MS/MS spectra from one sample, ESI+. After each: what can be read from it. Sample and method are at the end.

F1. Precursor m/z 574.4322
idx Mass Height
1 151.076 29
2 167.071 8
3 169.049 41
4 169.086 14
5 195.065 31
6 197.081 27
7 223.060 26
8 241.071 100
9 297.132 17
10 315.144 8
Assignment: Ion C31H60NO8+, likely [M+NH4]+ of C31H56O8; structure open. tR 5.8 min.
Peak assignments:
m/z 315.144 C15H23O7+
m/z 297.132 C15H21O6+
m/z 241.071 C11H13O6+
m/z 223.060 C11H11O5+
m/z 197.081 C10H13O4+
m/z 195.065 C10H11O4+
m/z 169.086 C9H13O3+
m/z 169.049 C8H9O4+
m/z 167.071 C9H11O3+
m/z 151.076 C9H11O2+

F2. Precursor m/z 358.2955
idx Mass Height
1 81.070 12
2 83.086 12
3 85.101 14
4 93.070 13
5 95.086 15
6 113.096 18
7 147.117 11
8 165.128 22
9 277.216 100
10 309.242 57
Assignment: Ion formula C20H40NO4+; adduct and structure open. tR 5.6 min.
Peak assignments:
m/z 309.242 C19H33O3+
m/z 277.216 C18H29O2+
m/z 165.128 C11H17O+
m/z 147.117 C11H15+
m/z 113.096 C7H13O+
m/z 95.086 C7H11+
m/z 93.070 C7H9+
m/z 85.101 C6H13+
m/z 83.086 C6H11+
m/z 81.070 C6H9+

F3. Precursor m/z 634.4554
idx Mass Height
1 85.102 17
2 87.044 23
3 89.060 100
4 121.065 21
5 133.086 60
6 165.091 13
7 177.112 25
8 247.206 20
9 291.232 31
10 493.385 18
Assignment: Tentative: Nonoxynol-9 (C33H60O10, [M+NH4]+), C(CCCCC)CCCc1ccc(OCCOCCOCCOCCOCCOCCOCCOCCOCCO)cc1, or a close isomer. Belongs to Benzenoids > Phenol ethers. tR 5.4 min.
Peak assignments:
m/z 291.232 C19H31O2+
m/z 247.206 C17H27O+
m/z 177.112 C8H17O4+
m/z 165.091 C10H13O2+
m/z 133.086 C6H13O3+
m/z 121.065 C8H9O+
m/z 89.060 C4H9O2+
m/z 87.044 C4H7O2+
m/z 85.102 C6H13+

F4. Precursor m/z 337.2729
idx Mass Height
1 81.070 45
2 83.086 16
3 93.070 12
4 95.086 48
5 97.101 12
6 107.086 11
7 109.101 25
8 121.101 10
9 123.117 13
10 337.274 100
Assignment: Ion formula C21H37O3+; adduct and structure open. tR 5.2 min.
Peak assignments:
m/z 337.274 C21H37O3+ (precursor)
m/z 123.117 C9H15+
m/z 121.101 C9H13+
m/z 109.101 C8H13+
m/z 107.086 C8H11+
m/z 97.101 C7H13+
m/z 95.086 C7H11+
m/z 93.070 C7H9+
m/z 83.086 C6H11+
m/z 81.070 C6H9+

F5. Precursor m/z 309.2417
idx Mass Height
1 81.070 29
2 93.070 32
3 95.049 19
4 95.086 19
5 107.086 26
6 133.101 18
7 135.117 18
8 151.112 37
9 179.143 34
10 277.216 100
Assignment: Ion formula C19H33O3+; adduct and structure open. tR 5.6 min.
Peak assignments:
m/z 277.216 C18H29O2+
m/z 179.143 C12H19O+
m/z 151.112 C10H15O+
m/z 135.117 C10H15+
m/z 133.101 C10H13+
m/z 107.086 C8H11+
m/z 95.086 C7H11+
m/z 95.049 C6H7O+
m/z 93.070 C7H9+
m/z 81.070 C6H9+

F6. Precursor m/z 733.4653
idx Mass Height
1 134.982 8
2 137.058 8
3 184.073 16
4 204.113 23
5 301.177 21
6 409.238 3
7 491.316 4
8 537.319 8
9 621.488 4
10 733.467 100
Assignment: Not annotated. tR 5.2 min.

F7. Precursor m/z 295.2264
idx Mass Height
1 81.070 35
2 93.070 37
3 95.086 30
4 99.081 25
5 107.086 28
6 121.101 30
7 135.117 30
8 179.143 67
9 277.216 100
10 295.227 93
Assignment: Ion formula C18H31O3+; adduct and structure open. tR 5.2 min.
Peak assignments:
m/z 295.227 C18H31O3+ (precursor)
m/z 277.216 C18H29O2+
m/z 179.143 C12H19O+
m/z 135.117 C10H15+
m/z 121.101 C9H13+
m/z 107.086 C8H11+
m/z 99.081 C6H11O+
m/z 95.086 C7H11+
m/z 93.070 C7H9+
m/z 81.070 C6H9+

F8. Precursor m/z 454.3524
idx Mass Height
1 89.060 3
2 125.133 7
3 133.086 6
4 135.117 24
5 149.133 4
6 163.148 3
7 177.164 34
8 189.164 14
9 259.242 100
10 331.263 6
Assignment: Ion C26H48NO5+, likely [M+NH4]+ of C26H44O5; structure open. Class: Prenol lipids. tR 5.7 min.
Possible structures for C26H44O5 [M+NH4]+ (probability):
CC(C)C1=CC2CCC3C(C)(C(=O)OCCOCCOCCO)CCCC3(C)C2CC1 (in silico), p=0.12
none of these, p=0.88
Peak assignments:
m/z 259.242 C19H31+
m/z 189.164 C14H21+
m/z 177.164 C13H21+
m/z 135.117 C10H15+
m/z 125.133 C9H17+

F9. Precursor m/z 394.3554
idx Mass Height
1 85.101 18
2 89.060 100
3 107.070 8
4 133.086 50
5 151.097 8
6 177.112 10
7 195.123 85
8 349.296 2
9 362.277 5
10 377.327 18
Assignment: Ion C21H48NO5+, likely [M+NH4]+ of C21H44O5; structure open. Class: Organooxygen compounds. tR 5.5 min.
Possible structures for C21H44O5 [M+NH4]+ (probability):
2-[2-[2-(2-tridecoxyethoxy)ethoxy]ethoxy]ethanol, CCCCCCCCCCCCCOCCOCCOCCOCCO, p=0.13
2-[2-[2-(2-tridecan-7-yloxyethoxy)ethoxy]ethoxy]ethanol, CCCCCCC(CCCCCC)OCCOCCOCCOCCO, p=0.06
CCCCCCCCCCCC(C)OCCOCCOCCOCCO (in silico), p=0.04
none of these, p=0.77
Peak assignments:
m/z 377.327 C21H45O5+
m/z 195.123 C8H19O5+
m/z 151.097 C6H15O4+
m/z 107.070 C4H11O3+
m/z 85.101 C6H13+

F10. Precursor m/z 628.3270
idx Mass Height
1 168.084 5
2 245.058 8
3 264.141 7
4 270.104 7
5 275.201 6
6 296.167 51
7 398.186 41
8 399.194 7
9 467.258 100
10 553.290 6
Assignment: Unknown. tR 4.4 min.

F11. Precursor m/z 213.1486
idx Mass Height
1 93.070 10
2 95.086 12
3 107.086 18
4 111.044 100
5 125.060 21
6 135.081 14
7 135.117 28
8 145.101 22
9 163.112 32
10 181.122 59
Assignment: Ion C12H21O3+, likely [M+H]+ of C12H20O3; structure open. tR 4.9 min.
Peak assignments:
m/z 181.122 C11H17O2+
m/z 163.112 C11H15O+
m/z 145.101 C11H13+
m/z 135.117 C10H15+
m/z 135.081 C9H11O+
m/z 125.060 C7H9O2+
m/z 111.044 C6H7O2+
m/z 107.086 C8H11+
m/z 95.086 C7H11+
m/z 93.070 C7H9+

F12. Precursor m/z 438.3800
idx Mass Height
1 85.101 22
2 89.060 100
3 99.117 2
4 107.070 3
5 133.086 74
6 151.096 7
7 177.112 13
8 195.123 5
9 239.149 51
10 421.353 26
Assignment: Ion C23H52NO6+, likely [M+NH4]+ of C23H48O6; structure open. Class: Organooxygen compounds. tR 5.5 min.
Possible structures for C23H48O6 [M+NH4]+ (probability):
2-[2-[2-[2-(2-tridecoxyethoxy)ethoxy]ethoxy]ethoxy]ethanol, CCCCCCCCCCCCCOCCOCCOCCOCCOCCO, p=0.30
none of these, p=0.70
Peak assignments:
m/z 421.353 C23H49O6+
m/z 239.149 C10H23O6+
m/z 195.123 C8H19O5+
m/z 151.096 C6H15O4+
m/z 85.101 C6H13+

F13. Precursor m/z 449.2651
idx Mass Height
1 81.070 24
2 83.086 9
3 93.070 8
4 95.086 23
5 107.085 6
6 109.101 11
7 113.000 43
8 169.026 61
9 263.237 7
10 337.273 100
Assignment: Ion C22H42O7P+, likely [M+H]+ of C22H41O7P; structure open. Class: Glycerophospholipids. tR 5.4 min.
Possible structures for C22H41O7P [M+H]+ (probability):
CCCCCC=CCC=CCCCCCCCC(=O)OCC(O)COP(=O)(O)OC, p=0.44
CCCCCC=CCC=CCCCCCCCC(=O)OC(CO)COP(=O)(O)OC (in silico), p=0.05
none of these, p=0.51
Peak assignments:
m/z 337.273 C21H37O3+
m/z 263.237 C18H31O+
m/z 169.026 C4H10O5P+
m/z 113.000 CH6O4P+
m/z 109.101 C8H13+
m/z 107.085 C8H11+
m/z 95.086 C7H11+
m/z 93.070 C7H9+
m/z 83.086 C6H11+
m/z 81.070 C6H9+

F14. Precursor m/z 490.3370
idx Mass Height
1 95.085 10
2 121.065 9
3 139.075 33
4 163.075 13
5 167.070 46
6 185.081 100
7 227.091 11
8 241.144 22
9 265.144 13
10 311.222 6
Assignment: Ion C25H48NO8+, likely [M+NH4]+ of C25H44O8; structure open. Class: Carboxylic acids and derivatives. tR 5.6 min.
Peak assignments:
m/z 311.222 C18H31O4+
m/z 265.144 C15H21O4+
m/z 241.144 C13H21O4+
m/z 227.091 C11H15O5+
m/z 185.081 C9H13O4+
m/z 167.070 C9H11O3+
m/z 163.075 C10H11O2+
m/z 139.075 C8H11O2+
m/z 121.065 C8H9O+
m/z 95.085 C7H11+

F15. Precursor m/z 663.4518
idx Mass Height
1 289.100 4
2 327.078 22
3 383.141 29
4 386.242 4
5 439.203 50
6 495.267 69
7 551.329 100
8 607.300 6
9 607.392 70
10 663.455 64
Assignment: Neutral formula C42H63O4P ([M+H]+); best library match Tris(2,4-di-tert-butylphenyl)phosphate, SMILES CC(C)(C)c1ccc(OP(=O)(Oc2ccc(C(C)(C)C)cc2C(C)(C)C)Oc2ccc(C(C)(C)C)cc2C(C)(C)C)c(C(C)(C)C)c1. Belongs to Organic acids and derivatives / Organic phosphoric acids and derivatives. tR 6.0 min.
Peak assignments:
m/z 663.455 C42H64O4P+ (precursor)
m/z 607.392 C38H56O4P+
m/z 551.329 C34H48O4P+
m/z 495.267 C30H40O4P+
m/z 439.203 C26H32O4P+
m/z 383.141 C22H24O4P+

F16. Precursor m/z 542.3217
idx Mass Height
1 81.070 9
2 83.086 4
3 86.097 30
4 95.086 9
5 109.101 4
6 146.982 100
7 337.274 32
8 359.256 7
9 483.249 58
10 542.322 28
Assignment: Ion C26H50NNaO7P+, likely [M+Na]+ of C26H50NO7P; structure open. Class: Glycerophospholipids. tR 5.0 min.
Peak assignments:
m/z 542.322 C26H50NNaO7P+ (precursor)
m/z 483.249 C23H41NaO7P+
m/z 359.256 C21H36NaO3+
m/z 337.274 C21H37O3+
m/z 146.982 C2H5NaO4P+
m/z 95.086 C7H11+
m/z 86.097 C5H12N+
m/z 81.070 C6H9+

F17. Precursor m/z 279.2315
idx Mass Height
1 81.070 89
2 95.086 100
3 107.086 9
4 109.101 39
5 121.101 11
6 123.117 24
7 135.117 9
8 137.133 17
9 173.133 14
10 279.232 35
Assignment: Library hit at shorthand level: FA 18:3 | C18H30O2 | [M+H]+. Class: fatty acid. tR 5.2 min.
Peak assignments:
m/z 279.232 C18H31O2+ (precursor)
m/z 137.133 C10H17+
m/z 135.117 C10H15+
m/z 123.117 C9H15+
m/z 121.101 C9H13+
m/z 109.101 C8H13+
m/z 107.086 C8H11+
m/z 95.086 C7H11+
m/z 81.070 C6H9+

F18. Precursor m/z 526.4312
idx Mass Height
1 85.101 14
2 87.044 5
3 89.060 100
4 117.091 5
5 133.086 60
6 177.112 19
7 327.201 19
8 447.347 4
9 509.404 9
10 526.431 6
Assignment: Ion C27H60NO8+, likely [M+NH4]+ of C27H56O8; structure open. Class: Organooxygen compounds. tR 5.6 min.
Possible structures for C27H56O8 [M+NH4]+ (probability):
CCCCCCCCCCCCCOCCOCCOCCOCCOCCOCCOCCO, p=0.19
CCCCCCCCCCCC(C)OCCOCCOCCOCCOCCOCCOCCO (in silico), p=0.10
none of these, p=0.71
Peak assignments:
m/z 526.431 C27H60NO8+ (precursor)
m/z 509.404 C27H57O8+
m/z 327.201 C14H31O8+
m/z 117.091 C6H13O2+
m/z 87.044 C4H7O2+
m/z 85.101 C6H13+

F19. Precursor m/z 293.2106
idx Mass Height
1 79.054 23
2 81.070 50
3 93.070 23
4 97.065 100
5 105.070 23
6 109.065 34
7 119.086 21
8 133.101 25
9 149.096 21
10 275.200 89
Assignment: Ion formula C18H29O3+; adduct and structure open. Class: Fatty Acyls. tR 5.2 min.
Peak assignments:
m/z 275.200 C18H27O2+
m/z 149.096 C10H13O+
m/z 133.101 C10H13+
m/z 119.086 C9H11+
m/z 109.065 C7H9O+
m/z 105.070 C8H9+
m/z 97.065 C6H9O+
m/z 93.070 C7H9+
m/z 81.070 C6H9+
m/z 79.054 C6H7+

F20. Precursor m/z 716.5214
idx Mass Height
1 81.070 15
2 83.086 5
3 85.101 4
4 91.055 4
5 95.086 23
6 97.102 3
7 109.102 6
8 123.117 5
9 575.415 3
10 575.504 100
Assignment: phosphatidylethanolamine; PE 34:2; C39H74NO8P; [M+H]+. tR 4.5 min.
Peak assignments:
m/z 575.504 C37H67O4+
m/z 123.117 C9H15+
m/z 109.102 C8H13+
m/z 95.086 C7H11+
m/z 85.101 C6H13+
m/z 83.086 C6H11+
m/z 81.070 C6H9+

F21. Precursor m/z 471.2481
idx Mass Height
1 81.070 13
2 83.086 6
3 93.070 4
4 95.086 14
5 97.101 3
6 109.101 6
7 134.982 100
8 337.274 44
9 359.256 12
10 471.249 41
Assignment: Ion C22H41NaO7P+, likely [M+Na]+ of C22H41O7P; structure open. Class: Glycerophospholipids. tR 5.3 min.
Possible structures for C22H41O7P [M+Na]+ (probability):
CCCCCC=CCC=CCCCCCCCC(=O)OCC(O)COP(=O)(O)OC, p=0.43
CCCCCC=CCC=CCCCCCCCC(=O)OC(CO)COP(=O)(O)OC (in silico), p=0.06
none of these, p=0.51
Peak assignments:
m/z 471.249 C22H41NaO7P+ (precursor)
m/z 359.256 C21H36NaO3+
m/z 337.274 C21H37O3+
m/z 134.982 CH5NaO4P+
m/z 109.101 C8H13+
m/z 95.086 C7H11+
m/z 93.070 C7H9+
m/z 83.086 C6H11+
m/z 81.070 C6H9+

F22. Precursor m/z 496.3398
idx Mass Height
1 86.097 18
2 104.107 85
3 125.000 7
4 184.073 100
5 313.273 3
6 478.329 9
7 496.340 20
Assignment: Lipid: LPC 16:0 (C24H50NO7P, [M+H]+). tR 5.1 min.
Peak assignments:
m/z 496.340 C24H51NO7P+ (precursor)
m/z 478.329 C24H49NO6P+
m/z 184.073 C5H15NO4P+
m/z 125.000 C2H6O4P+
m/z 104.107 C5H14NO+
m/z 86.097 C5H12N+

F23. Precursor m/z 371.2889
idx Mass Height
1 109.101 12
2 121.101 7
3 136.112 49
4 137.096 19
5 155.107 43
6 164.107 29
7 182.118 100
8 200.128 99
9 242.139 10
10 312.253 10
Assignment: Ion C20H39N2O4+, likely [M+NH4]+ of C20H35NO4; structure open. Class: Fatty Acyls. tR 5.5 min.
Peak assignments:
m/z 312.253 C18H34NO3+
m/z 242.139 C12H20NO4+
m/z 200.128 C10H18NO3+
m/z 182.118 C10H16NO2+
m/z 164.107 C10H14NO+
m/z 155.107 C9H15O2+
m/z 137.096 C9H13O+
m/z 136.112 C9H14N+
m/z 121.101 C9H13+
m/z 109.101 C8H13+

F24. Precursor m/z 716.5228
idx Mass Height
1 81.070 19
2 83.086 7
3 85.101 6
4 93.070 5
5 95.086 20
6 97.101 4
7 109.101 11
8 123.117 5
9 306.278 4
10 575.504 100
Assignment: phosphatidylethanolamine; PE 34:2; C39H74NO8P; [M+H]+. tR 5.4 min.
Peak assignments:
m/z 575.504 C37H67O4+
m/z 123.117 C9H15+
m/z 109.101 C8H13+
m/z 97.101 C7H13+
m/z 95.086 C7H11+
m/z 93.070 C7H9+
m/z 85.101 C6H13+
m/z 83.086 C6H11+
m/z 81.070 C6H9+

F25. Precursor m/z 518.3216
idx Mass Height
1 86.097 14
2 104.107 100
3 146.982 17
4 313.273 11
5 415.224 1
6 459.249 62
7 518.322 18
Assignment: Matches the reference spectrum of LPC 16:0: C24H50NO7P, ion [M+Na]+. Compound class: lysophosphatidylcholine. tR 5.1 min.
Peak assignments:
m/z 518.322 C24H50NNaO7P+ (precursor)
m/z 459.249 C21H41NaO7P+
m/z 415.224 C19H37NaO6P+
m/z 313.273 C19H37O3+
m/z 146.982 C2H5NaO4P+
m/z 104.107 C5H14NO+
m/z 86.097 C5H12N+

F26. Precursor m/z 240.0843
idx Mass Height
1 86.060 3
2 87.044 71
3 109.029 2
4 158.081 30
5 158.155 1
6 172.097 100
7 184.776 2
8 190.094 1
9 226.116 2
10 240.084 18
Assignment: Ion C9H15NNaO5+, likely [M+Na]+ of C9H15NO5; structure open. Class: Carboxylic acids and derivatives. This ion alone may not settle the call. tR 4.6 min.
Peak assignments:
m/z 240.084 C9H15NNaO5+ (precursor)
m/z 172.097 C8H14NO3+
m/z 158.081 C7H12NO3+
m/z 87.044 C4H7O2+

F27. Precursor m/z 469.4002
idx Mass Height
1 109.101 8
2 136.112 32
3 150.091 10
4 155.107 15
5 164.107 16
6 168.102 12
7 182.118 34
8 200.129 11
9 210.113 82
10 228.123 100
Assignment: Ion formula probably C27H53N2O4+. This ion alone may not settle the call. tR 5.9 min.
Peak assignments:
m/z 228.123 C11H18NO4+
m/z 210.113 C11H16NO3+
m/z 200.129 C10H18NO3+
m/z 182.118 C10H16NO2+
m/z 168.102 C9H14NO2+
m/z 164.107 C10H14NO+
m/z 155.107 C9H15O2+
m/z 150.091 C9H12NO+
m/z 136.112 C9H14N+
m/z 109.101 C8H13+

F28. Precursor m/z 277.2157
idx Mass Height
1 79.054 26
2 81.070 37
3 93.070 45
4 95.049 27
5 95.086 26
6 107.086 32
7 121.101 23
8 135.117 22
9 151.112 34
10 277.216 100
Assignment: Ion formula C18H29O2+; adduct and structure open. tR 5.3 min.
Peak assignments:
m/z 277.216 C18H29O2+ (precursor)
m/z 151.112 C10H15O+
m/z 135.117 C10H15+
m/z 121.101 C9H13+
m/z 107.086 C8H11+
m/z 95.086 C7H11+
m/z 95.049 C6H7O+
m/z 93.070 C7H9+
m/z 81.070 C6H9+
m/z 79.054 C6H7+

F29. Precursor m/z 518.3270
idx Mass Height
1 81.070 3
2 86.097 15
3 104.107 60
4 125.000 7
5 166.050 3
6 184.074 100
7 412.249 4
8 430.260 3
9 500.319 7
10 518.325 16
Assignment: LPC 18:3, C26H48NO7P, [M+H]+; lysophosphatidylcholine by its class-specific fragments. tR 4.9 min.
Peak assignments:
m/z 518.325 C26H49NO7P+ (precursor)
m/z 184.074 C5H15NO4P+
m/z 125.000 C2H6O4P+
m/z 104.107 C5H14NO+
m/z 86.097 C5H12N+

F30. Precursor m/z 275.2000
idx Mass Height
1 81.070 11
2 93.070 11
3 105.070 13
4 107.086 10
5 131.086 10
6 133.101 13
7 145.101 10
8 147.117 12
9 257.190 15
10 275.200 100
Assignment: Ion formula C18H27O2+; adduct and structure open. Class: Fatty Acyls. tR 5.0 min.
Peak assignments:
m/z 275.200 C18H27O2+ (precursor)
m/z 257.190 C18H25O+
m/z 147.117 C11H15+
m/z 145.101 C11H13+
m/z 133.101 C10H13+
m/z 131.086 C10H11+
m/z 107.086 C8H11+
m/z 105.070 C8H9+
m/z 93.070 C7H9+
m/z 81.070 C6H9+

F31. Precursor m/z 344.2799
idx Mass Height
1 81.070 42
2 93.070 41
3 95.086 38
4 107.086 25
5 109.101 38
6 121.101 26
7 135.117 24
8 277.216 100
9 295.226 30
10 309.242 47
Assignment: Ion C19H38NO4+, likely [M+NH4]+ of C19H34O4; structure open. Class: Fatty Acyls. tR 5.3 min.
Peak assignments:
m/z 309.242 C19H33O3+
m/z 295.226 C18H31O3+
m/z 277.216 C18H29O2+
m/z 135.117 C10H15+
m/z 121.101 C9H13+
m/z 109.101 C8H13+
m/z 107.086 C8H11+
m/z 95.086 C7H11+
m/z 93.070 C7H9+
m/z 81.070 C6H9+

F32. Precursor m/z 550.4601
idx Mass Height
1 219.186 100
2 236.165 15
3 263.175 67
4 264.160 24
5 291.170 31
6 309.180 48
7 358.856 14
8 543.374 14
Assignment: Not annotated. tR 5.9 min.

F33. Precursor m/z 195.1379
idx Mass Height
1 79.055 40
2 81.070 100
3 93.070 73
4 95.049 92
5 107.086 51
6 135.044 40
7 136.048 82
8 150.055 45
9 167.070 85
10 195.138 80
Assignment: Ion formula C12H19O2+; adduct and structure open. tR 4.9 min.
Peak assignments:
m/z 195.138 C12H19O2+ (precursor)
m/z 107.086 C8H11+
m/z 95.049 C6H7O+
m/z 93.070 C7H9+
m/z 81.070 C6H9+
m/z 79.055 C6H7+

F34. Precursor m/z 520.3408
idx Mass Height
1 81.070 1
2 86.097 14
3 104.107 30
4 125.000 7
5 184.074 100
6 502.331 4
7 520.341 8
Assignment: [M+H]+ of LPC 18:2, C26H50NO7P (rule-based lipid annotation). tR 5.1 min.
Peak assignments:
m/z 520.341 C26H51NO7P+ (precursor)
m/z 184.074 C5H15NO4P+
m/z 125.000 C2H6O4P+
m/z 104.107 C5H14NO+
m/z 86.097 C5H12N+

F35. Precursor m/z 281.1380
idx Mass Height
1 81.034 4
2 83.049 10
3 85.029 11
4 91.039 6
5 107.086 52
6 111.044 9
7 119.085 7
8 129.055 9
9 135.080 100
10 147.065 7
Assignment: Ion formula C15H21O5+; adduct and structure open. tR 4.8 min.
Possible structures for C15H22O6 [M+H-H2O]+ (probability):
Cc1ccc(C2OC(CO)C(O)C(C(O)CO)O2)cc1C, p=0.09
Cc1ccc(C2OCC(O)C(C(O)C(O)CO)O2)c(C)c1, p=0.05
none of these, p=0.86
Peak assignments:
m/z 147.065 C6H11O4+
m/z 135.080 C9H11O+
m/z 129.055 C6H9O3+
m/z 119.085 C9H11+
m/z 111.044 C6H7O2+
m/z 107.086 C8H11+
m/z 91.039 C3H7O3+
m/z 85.029 C4H5O2+
m/z 83.049 C5H7O+

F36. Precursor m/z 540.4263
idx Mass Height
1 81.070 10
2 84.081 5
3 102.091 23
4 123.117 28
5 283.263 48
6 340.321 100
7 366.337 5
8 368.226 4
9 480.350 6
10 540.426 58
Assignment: Ion C31H58NO6+, likely [M+H]+ of C31H57NO6; structure open. Class: Fatty Acyls. tR 5.4 min.
Possible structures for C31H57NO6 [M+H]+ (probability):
CCCCCCCCCCCCCCCC(=O)OCCN1C(C)(C)CC(OC(=O)CCC(=O)O)CC1(C)C (in silico), p=0.23
none of these, p=0.77
Peak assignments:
m/z 540.426 C31H58NO6+ (precursor)
m/z 366.337 C23H44NO2+
m/z 340.321 C21H42NO2+
m/z 283.263 C18H35O2+
m/z 123.117 C9H15+
m/z 102.091 C5H12NO+
m/z 84.081 C5H10N+
m/z 81.070 C6H9+

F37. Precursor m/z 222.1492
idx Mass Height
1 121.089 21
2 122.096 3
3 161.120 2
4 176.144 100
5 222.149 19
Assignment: Ion formula C13H20NO2+; adduct and structure open. Class: Carboxylic acids and derivatives. tR 4.5 min.
Peak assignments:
m/z 222.149 C13H20NO2+ (precursor)
m/z 176.144 C12H18N+
m/z 121.089 C8H11N+•

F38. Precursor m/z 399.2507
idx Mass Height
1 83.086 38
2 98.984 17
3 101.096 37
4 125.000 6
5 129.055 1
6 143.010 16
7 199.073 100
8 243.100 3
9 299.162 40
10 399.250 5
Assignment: Level 2: Tri(butoxyethyl)phosphate | C18H39O7P | [M+H]+ | CCCCOCCOP(=O)(OCCOCCCC)OCCOCCCC. Belongs to Organic acids and derivatives / Organic phosphoric acids and derivatives. tR 5.3 min.
Peak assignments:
m/z 399.250 C18H40O7P+ (precursor)
m/z 299.162 C12H28O6P+
m/z 243.100 C8H20O6P+
m/z 199.073 C6H16O5P+
m/z 143.010 C2H8O5P+
m/z 125.000 C2H6O4P+
m/z 101.096 C6H13O+
m/z 98.984 H4O4P+
m/z 83.086 C6H11+

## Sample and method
Organism or sample type: Zea mays, Bacillus subtilis
MS platform: Q-Exactive
Preparation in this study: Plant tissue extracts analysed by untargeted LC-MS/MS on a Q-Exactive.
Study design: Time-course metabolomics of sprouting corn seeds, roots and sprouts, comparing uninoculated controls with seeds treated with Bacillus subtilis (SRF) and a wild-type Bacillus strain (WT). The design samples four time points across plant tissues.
Time: time point T4
Material: sprout
Title: Corn Time Laps II
